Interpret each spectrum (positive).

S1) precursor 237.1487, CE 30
(57.034, 8) C3H5O+;(59.050, 100) C3H7O+;(90.977, 16);(95.086, 7) C7H11+;(103.076, 25) C5H11O2+;(107.086, 8) C8H11+;(109.102, 7) C8H13+;(111.044, 13) C6H7O2+;(123.081, 12) C8H11O+;(137.096, 13) C9H13O+;(149.096, 7) C10H13O+;(159.117, 8) C12H15+;(179.107, 34) C11H15O2+;(219.102, 8)
Result: C14H21O3+; most likely C14H20O3 as [M+H]+. No structure assigned. Confidence 0.92. RT 0.4 min.

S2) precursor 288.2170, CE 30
(60.082, 21);(74.097, 44);(83.086, 5) C6H11+;(85.102, 9) C6H13+;(88.113, 26);(90.977, 8);(97.065, 14) C6H9O+;(99.045, 15) C5H7O2+;(102.128, 100);(111.044, 6) C6H7O2+;(111.081, 9) C7H11O+;(113.060, 10) C6H9O2+;(123.081, 8) C8H11O+;(179.107, 6)
Result: Composition C15H30NO4+; not identified further. Confidence 0.90. RT 0.4 min.

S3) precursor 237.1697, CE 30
(59.050, 100) C3H7O+;(90.977, 13);(101.060, 8) C5H9O2+;(103.076, 25) C5H11O2+;(111.044, 13) C6H7O2+;(121.101, 7) C9H13+;(123.080, 10) C8H11O+;(125.096, 7) C8H13O+;(137.096, 14) C9H13O+;(159.117, 9);(177.091, 9);(177.128, 7);(179.107, 22);(201.091, 4)
Result: C11H25O5+; most likely C11H24O5 as [M+H]+. No structure assigned. Confidence 0.96. RT 0.5 min.

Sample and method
Species: Homo sapiens
Instrument: Thermo Q Exactive Orbitrap
Sample metadata: strain: MiaPaCa-2; extract: methanol/MTBE/water lipid extraction (upper MTBE phase); material: pancreatic cancer cells; chromatography: Reversed phase; Cadenza CD-C18 HPLC column (3.0 μm) 2.0 mm i.d. x 150 mm length (Imtakt, CD025)
Title: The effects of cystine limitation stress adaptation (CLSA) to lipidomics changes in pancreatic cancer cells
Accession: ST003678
